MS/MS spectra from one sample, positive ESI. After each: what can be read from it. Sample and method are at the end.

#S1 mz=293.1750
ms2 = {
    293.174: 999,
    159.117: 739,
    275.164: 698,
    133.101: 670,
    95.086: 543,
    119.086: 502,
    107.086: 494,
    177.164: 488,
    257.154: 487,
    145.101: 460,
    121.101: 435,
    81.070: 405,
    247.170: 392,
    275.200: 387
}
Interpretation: Ion formula C17H25O4+; adduct and structure open. Eluted at 8.8 min.
Annotated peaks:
- 81.070 C6H9+
- 95.086 C7H11+
- 107.086 C8H11+
- 119.086 C9H11+
- 121.101 C9H13+
- 133.101 C10H13+
- 145.101 C11H13+
- 159.117 C12H15+
- 177.164 C13H21+
- 247.170 C16H23O2+ loss of CH2O2
- 257.154 C17H21O2+ loss of 2 H2O
- 275.164 C17H23O3+ loss of H2O
- 293.174 C17H25O4+ precursor

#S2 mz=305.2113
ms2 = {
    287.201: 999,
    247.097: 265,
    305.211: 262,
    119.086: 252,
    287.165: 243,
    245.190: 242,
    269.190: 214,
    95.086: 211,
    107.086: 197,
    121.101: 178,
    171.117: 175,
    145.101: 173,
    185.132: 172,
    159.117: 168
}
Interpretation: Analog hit: parthenolide | C=C1C(=O)OC2C1CCC(C)=CCCC1(C)OC21 | [M+H]+ | delta +56.0626 | +C4H8. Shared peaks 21, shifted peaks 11. Formula C19H28O3, [M+H]+. The scaffold is a hypothesis. Eluted at 8.9 min.
Annotated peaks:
- 95.086 C7H11+
- 107.086 C8H11+
- 119.086 C9H11+
- 121.101 C9H13+
- 145.101 C11H13+
- 159.117 C12H15+
- 171.117 C13H15+
- 185.132 C14H17+
- 245.190 C17H25O+ loss of C2H4O2
- 269.190 C19H25O+ loss of 2 H2O
- 287.201 C19H27O2+ loss of H2O
- 305.211 C19H29O3+ precursor

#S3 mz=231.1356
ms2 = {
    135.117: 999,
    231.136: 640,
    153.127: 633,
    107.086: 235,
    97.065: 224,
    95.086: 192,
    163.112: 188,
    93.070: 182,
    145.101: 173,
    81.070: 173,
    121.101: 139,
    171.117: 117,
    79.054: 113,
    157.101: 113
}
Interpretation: Ion formula C13H20NaO2+; adduct and structure open. This ion alone may not settle the call. Eluted at 8.9 min.
Annotated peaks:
- 79.054 C6H7+
- 81.070 C6H9+
- 93.070 C7H9+
- 95.086 C7H11+
- 97.065 C6H9O+
- 107.086 C8H11+
- 121.101 C9H13+
- 135.117 C10H15+ loss of C3H5NaO2
- 145.101 C11H13+ loss of C2H7NaO2
- 153.127 C10H17O+ loss of C3H3NaO
- 157.101 C12H13+ loss of CH7NaO2
- 163.112 C11H15O+ loss of C2H5NaO
- 171.117 C13H15+ loss of H5NaO2
- 231.136 C13H20NaO2+ precursor

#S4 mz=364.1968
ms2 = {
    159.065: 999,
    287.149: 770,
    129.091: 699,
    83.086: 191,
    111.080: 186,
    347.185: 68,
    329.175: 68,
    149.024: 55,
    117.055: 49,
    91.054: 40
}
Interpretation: Likely formula C16H26O8 ([M+NH4]+, ion C16H30NO8+). Eluted at 8.9 min.
Annotated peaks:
- 83.086 C6H11+
- 91.054 C7H7+
- 111.080 C7H11O+
- 117.055 C5H9O3+
- 129.091 C7H13O2+
- 149.024 C8H5O3+
- 159.065 C7H11O4+
- 287.149 C14H23O6+ loss of C2H7NO2

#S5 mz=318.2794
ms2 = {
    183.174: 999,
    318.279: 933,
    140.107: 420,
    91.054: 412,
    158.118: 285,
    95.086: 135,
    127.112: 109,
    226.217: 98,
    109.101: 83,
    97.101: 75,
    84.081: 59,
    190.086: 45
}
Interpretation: Ion formula C21H36NO+; adduct and structure open. Eluted at 8.9 min.
Annotated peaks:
- 84.081 C5H10N+
- 91.054 C7H7+
- 95.086 C7H11+
- 97.101 C7H13+
- 109.101 C8H13+
- 127.112 C8H15O+
- 140.107 C8H14NO+
- 183.174 C12H23O+
- 226.217 C14H28NO+ loss of C7H8
- 318.279 C21H36NO+ precursor

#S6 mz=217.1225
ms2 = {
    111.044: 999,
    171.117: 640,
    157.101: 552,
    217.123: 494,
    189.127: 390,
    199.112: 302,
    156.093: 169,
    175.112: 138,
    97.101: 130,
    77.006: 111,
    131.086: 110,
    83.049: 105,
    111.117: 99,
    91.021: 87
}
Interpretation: Ion formula C14H17O2+; adduct and structure open. Eluted at 9.0 min.
Annotated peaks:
- 83.049 C5H7O+
- 97.101 C7H13+
- 111.044 C6H7O2+
- 131.086 C10H11+ loss of C4H6O2
- 156.093 C12H12+•
- 157.101 C12H13+ loss of C2H4O2
- 171.117 C13H15+ loss of CH2O2
- 175.112 C12H15O+ loss of C2H2O
- 189.127 C13H17O+ loss of CO
- 199.112 C14H15O+ loss of H2O
- 217.123 C14H17O2+ precursor

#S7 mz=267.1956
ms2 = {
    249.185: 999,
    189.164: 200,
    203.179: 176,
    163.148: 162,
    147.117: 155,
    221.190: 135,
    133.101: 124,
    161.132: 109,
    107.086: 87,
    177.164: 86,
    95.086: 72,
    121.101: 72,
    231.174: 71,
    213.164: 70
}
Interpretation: Level 3: related to the [M+H-H2O]+ ion of 12,15-dihydroxy-7-methyl-8-oxabicyclo[11.3.0]hexadeca-2,10-dien-9-one, CC1CCCC=CC2CC(O)CC2C(O)C=CC(=O)O1, with +H4 (+4.0313 Da). 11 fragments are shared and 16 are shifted. Ion formula C16H27O3+. The scaffold is a hypothesis. Eluted at 9.0 min.
Annotated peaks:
- 95.086 C7H11+
- 107.086 C8H11+
- 121.101 C9H13+
- 133.101 C10H13+
- 147.117 C11H15+
- 161.132 C12H17+
- 163.148 C12H19+
- 177.164 C13H21+ loss of C3H6O3
- 189.164 C14H21+ loss of C2H6O3
- 203.179 C15H23+ loss of CH2O2 + H2O
- 213.164 C16H21+ loss of 3 H2O
- 221.190 C15H25O+ loss of CH2O2
- 231.174 C16H23O+ loss of 2 H2O
- 249.185 C16H25O2+ loss of H2O

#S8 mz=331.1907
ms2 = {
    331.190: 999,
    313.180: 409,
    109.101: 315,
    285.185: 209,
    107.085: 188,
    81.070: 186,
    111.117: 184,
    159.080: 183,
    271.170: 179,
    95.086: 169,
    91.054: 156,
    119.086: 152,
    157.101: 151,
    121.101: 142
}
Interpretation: Ion formula C20H27O4+; adduct and structure open. Eluted at 9.0 min.
Annotated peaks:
- 81.070 C6H9+
- 91.054 C7H7+
- 95.086 C7H11+
- 107.085 C8H11+
- 109.101 C8H13+
- 111.117 C8H15+
- 119.086 C9H11+
- 121.101 C9H13+
- 157.101 C12H13+
- 159.080 C11H11O+
- 271.170 C18H23O2+ loss of C2H4O2
- 285.185 C19H25O2+ loss of CH2O2
- 313.180 C20H25O3+ loss of H2O
- 331.190 C20H27O4+ precursor

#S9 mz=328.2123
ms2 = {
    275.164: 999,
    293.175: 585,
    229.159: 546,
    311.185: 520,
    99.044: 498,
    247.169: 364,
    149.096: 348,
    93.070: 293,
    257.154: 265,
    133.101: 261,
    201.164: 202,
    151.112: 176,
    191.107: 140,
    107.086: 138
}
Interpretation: Level 3: related to the [M+NH4]+ ion of Isolactarorufin, CC1(C)CC2C(C1)C(C)(O)C13CC1(COC3=O)C2O, with +C2H4O (+44.0262 Da). (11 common, 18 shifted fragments) Formula C17H26O5, [M+NH4]+. The formula is firmer than the structure. Eluted at 9.1 min.
Annotated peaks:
- 93.070 C7H9+
- 99.044 C5H7O2+
- 107.086 C8H11+
- 133.101 C10H13+
- 149.096 C10H13O+
- 151.112 C10H15O+
- 229.159 C16H21O+ loss of CH9NO4
- 247.169 C16H23O2+ loss of CH7NO3
- 257.154 C17H21O2+ loss of H9NO3
- 275.164 C17H23O3+ loss of 2 H2O + NH3
- 293.175 C17H25O4+ loss of H2O + NH3
- 311.185 C17H27O5+ loss of NH3

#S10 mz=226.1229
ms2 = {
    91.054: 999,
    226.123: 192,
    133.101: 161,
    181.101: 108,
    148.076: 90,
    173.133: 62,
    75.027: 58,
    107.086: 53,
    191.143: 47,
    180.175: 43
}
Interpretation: Ion formula C15H16NO+; adduct and structure open. Eluted at 9.1 min.
Annotated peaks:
- 91.054 C7H7+
- 107.086 C8H11+
- 133.101 C10H13+ loss of C5H3NO
- 148.076 C9H10NO+ loss of C6H6
- 181.101 C14H13+ loss of CH3NO
- 226.123 C15H16NO+ precursor

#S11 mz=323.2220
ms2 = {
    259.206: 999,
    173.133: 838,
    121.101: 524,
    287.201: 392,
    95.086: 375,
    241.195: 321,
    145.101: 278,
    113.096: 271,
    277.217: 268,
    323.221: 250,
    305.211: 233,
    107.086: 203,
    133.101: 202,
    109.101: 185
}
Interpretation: Likely formula C19H30O4 ([M+H]+, ion C19H31O4+). Eluted at 9.1 min.
Annotated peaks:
- 95.086 C7H11+
- 107.086 C8H11+
- 109.101 C8H13+
- 113.096 C7H13O+
- 121.101 C9H13+
- 133.101 C10H13+
- 145.101 C11H13+
- 173.133 C13H17+
- 241.195 C18H25+ loss of CH6O4
- 259.206 C18H27O+ loss of CH2O2 + H2O
- 277.217 C18H29O2+ loss of CH2O2
- 287.201 C19H27O2+ loss of 2 H2O
- 305.211 C19H29O3+ loss of H2O
- 323.221 C19H31O4+ precursor

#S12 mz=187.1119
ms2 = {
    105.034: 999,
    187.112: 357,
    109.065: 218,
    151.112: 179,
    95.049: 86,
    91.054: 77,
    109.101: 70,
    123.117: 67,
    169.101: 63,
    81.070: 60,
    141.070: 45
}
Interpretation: Ion formula C13H15O+; adduct and structure open. Eluted at 9.1 min.
Annotated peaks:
- 81.070 C6H9+
- 91.054 C7H7+ loss of C6H8O
- 95.049 C6H7O+ loss of C7H8
- 105.034 C7H5O+ loss of C6H10
- 109.065 C7H9O+ loss of C6H6
- 141.070 C11H9+ loss of C2H6O
- 169.101 C13H13+ loss of H2O
- 187.112 C13H15O+ precursor

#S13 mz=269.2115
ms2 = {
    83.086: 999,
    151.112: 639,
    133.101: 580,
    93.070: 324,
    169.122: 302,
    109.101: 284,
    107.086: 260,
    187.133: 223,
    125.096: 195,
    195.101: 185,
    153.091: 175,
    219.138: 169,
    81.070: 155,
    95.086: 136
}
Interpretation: Ion formula C16H29O3+; adduct and structure open. Eluted at 9.2 min.
Annotated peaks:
- 81.070 C6H9+
- 83.086 C6H11+
- 93.070 C7H9+
- 95.086 C7H11+
- 107.086 C8H11+
- 109.101 C8H13+
- 125.096 C8H13O+
- 133.101 C10H13+
- 151.112 C10H15O+
- 153.091 C9H13O2+
- 169.122 C10H17O2+
- 187.133 C10H19O3+ loss of C6H10

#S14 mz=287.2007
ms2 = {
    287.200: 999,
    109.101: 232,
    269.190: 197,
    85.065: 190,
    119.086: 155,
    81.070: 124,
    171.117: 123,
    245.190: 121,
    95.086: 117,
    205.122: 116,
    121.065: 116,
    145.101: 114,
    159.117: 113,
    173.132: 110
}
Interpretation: Ion formula C19H27O2+; adduct and structure open. Eluted at 9.3 min.
Annotated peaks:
- 81.070 C6H9+
- 85.065 C5H9O+
- 95.086 C7H11+
- 109.101 C8H13+
- 119.086 C9H11+
- 121.065 C8H9O+
- 145.101 C11H13+
- 159.117 C12H15+
- 171.117 C13H15+
- 173.132 C13H17+
- 205.122 C13H17O2+ loss of C6H10
- 245.190 C17H25O+ loss of C2H2O
- 269.190 C19H25O+ loss of H2O
- 287.200 C19H27O2+ precursor

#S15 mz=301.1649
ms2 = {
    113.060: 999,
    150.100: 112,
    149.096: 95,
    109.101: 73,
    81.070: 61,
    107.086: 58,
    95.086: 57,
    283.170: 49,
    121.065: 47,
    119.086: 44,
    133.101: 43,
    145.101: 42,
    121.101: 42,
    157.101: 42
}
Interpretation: Ion formula C15H25O6+; adduct and structure open. This ion alone may not settle the call. Eluted at 9.3 min.
Annotated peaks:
- 81.070 C6H9+
- 95.086 C7H11+
- 107.086 C8H11+
- 109.101 C8H13+
- 113.060 C6H9O2+
- 119.086 C9H11+
- 121.065 C8H9O+
- 121.101 C9H13+
- 133.101 C10H13+
- 145.101 C11H13+
- 149.096 C10H13O+
- 157.101 C12H13+

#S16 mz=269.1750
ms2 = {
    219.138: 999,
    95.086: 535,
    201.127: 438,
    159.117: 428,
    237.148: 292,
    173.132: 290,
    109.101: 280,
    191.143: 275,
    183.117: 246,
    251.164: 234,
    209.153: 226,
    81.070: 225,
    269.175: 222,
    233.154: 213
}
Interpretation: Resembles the [M+H]+ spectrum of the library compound (CC(C(=O)O)=C1CCC2(C)CCC(=O)C(C)C2C1=O, m/z 265.1434); the precursor differs by +H4. (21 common, 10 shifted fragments) Ion C15H25O4+, neutral C15H24O4. Treat the relationship as a lead only. Eluted at 9.4 min.
Annotated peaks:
- 81.070 C6H9+
- 95.086 C7H11+
- 109.101 C8H13+
- 159.117 C12H15+
- 173.132 C13H17+ loss of C2H8O4
- 183.117 C14H15+ loss of CH10O4
- 191.143 C13H19O+ loss of C2H6O3
- 201.127 C14H17O+ loss of CH8O3
- 209.153 C13H21O2+ loss of C2H4O2
- 219.138 C14H19O2+ loss of CH6O2
- 233.154 C15H21O2+ loss of 2 H2O
- 237.148 C14H21O3+ loss of CH4O
- 251.164 C15H23O3+ loss of H2O
- 269.175 C15H25O4+ precursor

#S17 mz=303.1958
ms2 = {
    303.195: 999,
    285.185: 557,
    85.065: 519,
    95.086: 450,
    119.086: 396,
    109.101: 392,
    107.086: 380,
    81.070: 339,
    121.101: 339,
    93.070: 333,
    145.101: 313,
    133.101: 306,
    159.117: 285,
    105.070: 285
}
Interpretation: Ion formula C19H27O3+; adduct and structure open. Eluted at 9.4 min.
Annotated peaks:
- 81.070 C6H9+
- 85.065 C5H9O+
- 93.070 C7H9+
- 95.086 C7H11+
- 105.070 C8H9+
- 107.086 C8H11+
- 109.101 C8H13+
- 119.086 C9H11+
- 121.101 C9H13+
- 133.101 C10H13+
- 145.101 C11H13+
- 159.117 C12H15+
- 285.185 C19H25O2+ loss of H2O
- 303.195 C19H27O3+ precursor

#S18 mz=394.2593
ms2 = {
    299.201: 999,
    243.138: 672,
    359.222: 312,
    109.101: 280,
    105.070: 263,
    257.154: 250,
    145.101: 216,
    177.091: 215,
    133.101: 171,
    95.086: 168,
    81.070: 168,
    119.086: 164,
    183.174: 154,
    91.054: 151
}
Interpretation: Likely formula C22H32O5 ([M+NH4]+, ion C22H36NO5+). Eluted at 9.5 min.
Annotated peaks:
- 81.070 C6H9+
- 91.054 C7H7+
- 95.086 C7H11+
- 105.070 C8H9+
- 109.101 C8H13+
- 119.086 C9H11+
- 133.101 C10H13+
- 145.101 C11H13+
- 177.091 C11H13O2+
- 183.174 C12H23O+
- 299.201 C20H27O2+ loss of C2H9NO3
- 359.222 C22H31O4+ loss of H2O + NH3

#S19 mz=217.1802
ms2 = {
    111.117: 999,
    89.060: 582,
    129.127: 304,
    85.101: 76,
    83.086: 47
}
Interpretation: Likely formula C12H24O3 ([M+H]+, ion C12H25O3+). Eluted at 9.5 min.
Annotated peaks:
- 83.086 C6H11+
- 85.101 C6H13+
- 111.117 C8H15+
- 129.127 C8H17O+ loss of C4H8O2

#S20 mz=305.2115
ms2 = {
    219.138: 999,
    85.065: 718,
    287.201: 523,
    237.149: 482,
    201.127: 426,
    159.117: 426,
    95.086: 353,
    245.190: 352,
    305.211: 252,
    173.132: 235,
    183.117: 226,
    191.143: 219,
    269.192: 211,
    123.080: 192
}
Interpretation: Ion formula C19H29O3+; adduct and structure open. Eluted at 9.6 min.
Annotated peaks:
- 85.065 C5H9O+
- 95.086 C7H11+
- 123.080 C8H11O+
- 159.117 C12H15+
- 173.132 C13H17+
- 191.143 C13H19O+
- 201.127 C14H17O+
- 219.138 C14H19O2+ loss of C5H10O
- 237.149 C14H21O3+ loss of C5H8
- 245.190 C17H25O+ loss of C2H4O2
- 287.201 C19H27O2+ loss of H2O
- 305.211 C19H29O3+ precursor

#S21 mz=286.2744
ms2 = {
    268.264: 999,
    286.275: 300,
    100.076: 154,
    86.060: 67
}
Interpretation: Likely formula C17H35NO2 ([M+H]+, ion C17H36NO2+). Eluted at 9.6 min.
Annotated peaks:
- 86.060 C4H8NO+
- 100.076 C5H10NO+
- 268.264 C17H34NO+ loss of H2O
- 286.275 C17H36NO2+ precursor

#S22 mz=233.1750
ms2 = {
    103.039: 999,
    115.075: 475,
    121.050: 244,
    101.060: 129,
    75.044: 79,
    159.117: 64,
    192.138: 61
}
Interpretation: Likely formula C12H24O4 ([M+H]+, ion C12H25O4+). Eluted at 9.6 min.
Annotated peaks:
- 75.044 C3H7O2+
- 101.060 C5H9O2+
- 103.039 C4H7O3+
- 115.075 C6H11O2+
- 121.050 C4H9O4+

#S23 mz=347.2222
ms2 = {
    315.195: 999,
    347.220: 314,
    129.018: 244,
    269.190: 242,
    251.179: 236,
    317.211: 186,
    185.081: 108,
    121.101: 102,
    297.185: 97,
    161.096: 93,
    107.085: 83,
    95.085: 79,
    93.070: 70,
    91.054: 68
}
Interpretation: Likely formula C21H30O4 ([M+H]+, ion C21H31O4+). Eluted at 9.6 min.
Annotated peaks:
- 91.054 C7H7+
- 93.070 C7H9+
- 95.085 C7H11+
- 107.085 C8H11+
- 121.101 C9H13+
- 129.018 C5H5O4+
- 161.096 C11H13O+
- 185.081 C9H13O4+
- 251.179 C19H23+ loss of C2H8O4
- 269.190 C19H25O+ loss of C2H6O3
- 297.185 C20H25O2+ loss of CH6O2
- 315.195 C20H27O3+ loss of CH4O
- 317.211 C20H29O3+ loss of CH2O
- 347.220 C21H31O4+ precursor

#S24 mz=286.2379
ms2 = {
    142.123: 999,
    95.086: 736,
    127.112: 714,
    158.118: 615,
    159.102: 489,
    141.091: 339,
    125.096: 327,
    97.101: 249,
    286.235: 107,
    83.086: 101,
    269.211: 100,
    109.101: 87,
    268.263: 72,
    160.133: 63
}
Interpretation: Ion formula C16H32NO3+; adduct and structure open. Eluted at 9.7 min.
Annotated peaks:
- 83.086 C6H11+
- 95.086 C7H11+
- 97.101 C7H13+
- 109.101 C8H13+
- 125.096 C8H13O+
- 127.112 C8H15O+
- 141.091 C8H13O2+
- 158.118 C8H16NO2+
- 159.102 C8H15O3+
- 160.133 C8H18NO2+
- 269.211 C16H29O3+ loss of NH3
- 286.235 C16H32NO3+ precursor

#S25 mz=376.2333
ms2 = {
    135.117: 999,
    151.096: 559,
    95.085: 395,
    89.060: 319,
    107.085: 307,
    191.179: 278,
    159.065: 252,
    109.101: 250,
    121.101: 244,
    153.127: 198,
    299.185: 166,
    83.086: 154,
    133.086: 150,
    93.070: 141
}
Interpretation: Ion formula probably C18H34NO7+. Eluted at 9.7 min.
Annotated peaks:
- 83.086 C6H11+
- 89.060 C4H9O2+
- 93.070 C7H9+
- 95.085 C7H11+
- 107.085 C8H11+
- 109.101 C8H13+
- 121.101 C9H13+
- 133.086 C6H13O3+
- 135.117 C10H15+
- 151.096 C6H15O4+
- 153.127 C10H17O+
- 159.065 C7H11O4+
- 191.179 C14H23+
- 299.185 C16H27O5+ loss of C2H7NO2

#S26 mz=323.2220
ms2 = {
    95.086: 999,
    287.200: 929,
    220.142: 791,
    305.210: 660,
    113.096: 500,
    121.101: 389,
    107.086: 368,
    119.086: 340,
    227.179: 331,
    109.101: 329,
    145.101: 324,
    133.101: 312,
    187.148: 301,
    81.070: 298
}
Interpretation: Ion formula C19H31O4+; adduct and structure open. Eluted at 9.7 min.
Annotated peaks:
- 81.070 C6H9+
- 95.086 C7H11+
- 107.086 C8H11+
- 109.101 C8H13+
- 113.096 C7H13O+
- 119.086 C9H11+
- 121.101 C9H13+
- 133.101 C10H13+
- 145.101 C11H13+
- 187.148 C14H19+
- 227.179 C17H23+ loss of C2H8O4
- 287.200 C19H27O2+ loss of 2 H2O
- 305.210 C19H29O3+ loss of H2O

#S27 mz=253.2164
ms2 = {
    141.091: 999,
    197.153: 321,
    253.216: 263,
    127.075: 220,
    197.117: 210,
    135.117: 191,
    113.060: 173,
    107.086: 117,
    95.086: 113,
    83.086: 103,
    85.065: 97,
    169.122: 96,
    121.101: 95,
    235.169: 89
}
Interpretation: Ion formula C16H29O2+; adduct and structure open. Eluted at 9.7 min.
Annotated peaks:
- 83.086 C6H11+
- 85.065 C5H9O+
- 95.086 C7H11+
- 107.086 C8H11+
- 113.060 C6H9O2+
- 121.101 C9H13+
- 127.075 C7H11O2+
- 135.117 C10H15+
- 141.091 C8H13O2+
- 169.122 C10H17O2+ loss of C6H12
- 197.153 C12H21O2+ loss of C4H8
- 253.216 C16H29O2+ precursor

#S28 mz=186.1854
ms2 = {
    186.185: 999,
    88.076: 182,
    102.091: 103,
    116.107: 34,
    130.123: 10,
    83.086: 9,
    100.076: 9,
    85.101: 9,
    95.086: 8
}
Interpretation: Ion formula C11H24NO+; adduct and structure open. Eluted at 9.7 min.
Annotated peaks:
- 83.086 C6H11+
- 85.101 C6H13+
- 88.076 C4H10NO+ loss of C7H14
- 95.086 C7H11+ loss of C4H13NO
- 100.076 C5H10NO+ loss of C6H14
- 102.091 C5H12NO+ loss of C6H12
- 116.107 C6H14NO+ loss of C5H10
- 130.123 C7H16NO+ loss of C4H8
- 186.185 C11H24NO+ precursor

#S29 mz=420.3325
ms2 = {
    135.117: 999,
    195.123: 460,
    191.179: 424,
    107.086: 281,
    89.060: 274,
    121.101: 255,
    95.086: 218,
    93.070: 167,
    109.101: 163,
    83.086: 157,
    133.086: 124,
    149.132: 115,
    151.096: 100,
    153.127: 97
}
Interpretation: Likely formula C22H42O6 ([M+NH4]+, ion C22H46NO6+). Eluted at 9.7 min.
Annotated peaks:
- 83.086 C6H11+
- 93.070 C7H9+
- 95.086 C7H11+
- 107.086 C8H11+
- 109.101 C8H13+
- 121.101 C9H13+
- 135.117 C10H15+
- 149.132 C11H17+
- 151.096 C6H15O4+
- 153.127 C10H17O+
- 191.179 C14H23+
- 195.123 C8H19O5+

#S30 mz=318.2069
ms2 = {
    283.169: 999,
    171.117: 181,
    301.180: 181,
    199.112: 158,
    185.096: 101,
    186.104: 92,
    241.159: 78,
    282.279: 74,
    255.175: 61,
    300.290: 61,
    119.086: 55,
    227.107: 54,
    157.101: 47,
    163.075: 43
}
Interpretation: Likely formula C19H24O3 ([M+NH4]+, ion C19H28NO3+). Eluted at 9.7 min.
Annotated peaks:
- 119.086 C9H11+
- 157.101 C12H13+
- 163.075 C10H11O2+
- 171.117 C13H15+
- 185.096 C13H13O+
- 199.112 C14H15O+
- 241.159 C17H21O+ loss of C2H7NO2
- 255.175 C18H23O+ loss of CH5NO2
- 283.169 C19H23O2+ loss of H2O + NH3
- 301.180 C19H25O3+ loss of NH3

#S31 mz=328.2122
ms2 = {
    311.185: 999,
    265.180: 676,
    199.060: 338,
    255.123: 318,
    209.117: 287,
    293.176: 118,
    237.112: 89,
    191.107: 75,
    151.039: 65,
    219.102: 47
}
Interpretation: Likely formula C17H26O5 ([M+NH4]+, ion C17H30NO5+). Eluted at 9.8 min.
Annotated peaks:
- 151.039 C8H7O3+
- 199.060 C9H11O5+
- 209.117 C12H17O3+
- 255.123 C13H19O5+ loss of C4H11N
- 265.180 C16H25O3+ loss of CH5NO2
- 293.176 C17H25O4+ loss of H2O + NH3
- 311.185 C17H27O5+ loss of NH3

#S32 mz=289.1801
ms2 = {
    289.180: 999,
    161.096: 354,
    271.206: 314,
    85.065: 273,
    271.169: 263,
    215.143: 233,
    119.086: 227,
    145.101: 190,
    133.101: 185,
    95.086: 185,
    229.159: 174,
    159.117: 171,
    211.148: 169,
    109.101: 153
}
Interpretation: Ion formula C18H25O3+; adduct and structure open. Eluted at 9.8 min.
Annotated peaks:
- 85.065 C5H9O+
- 95.086 C7H11+
- 109.101 C8H13+
- 119.086 C9H11+
- 133.101 C10H13+
- 145.101 C11H13+
- 159.117 C12H15+
- 161.096 C11H13O+
- 211.148 C16H19+ loss of C2H6O3
- 215.143 C15H19O+ loss of C3H6O2
- 229.159 C16H21O+ loss of C2H4O2
- 271.169 C18H23O2+ loss of H2O
- 289.180 C18H25O3+ precursor

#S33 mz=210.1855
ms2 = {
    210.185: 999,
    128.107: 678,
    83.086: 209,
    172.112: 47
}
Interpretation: Ion formula C13H24NO+; adduct and structure open. Eluted at 9.8 min.
Annotated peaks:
- 83.086 C6H11+
- 128.107 C7H14NO+ loss of C6H10
- 210.185 C13H24NO+ precursor

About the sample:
Source given for the study: environmental samples
Acquired on: Q Exactive
Preparation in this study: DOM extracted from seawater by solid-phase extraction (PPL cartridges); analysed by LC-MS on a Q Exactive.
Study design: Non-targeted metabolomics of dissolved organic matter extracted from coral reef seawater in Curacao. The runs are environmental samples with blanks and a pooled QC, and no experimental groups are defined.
Run details: material: coral reef seawater dissolved organic matter; extract: solid-phase extraction (PPL); method: Q Exactive LC-MS; setting: coral reef
Dataset: DOM - Curacao Coral Reef
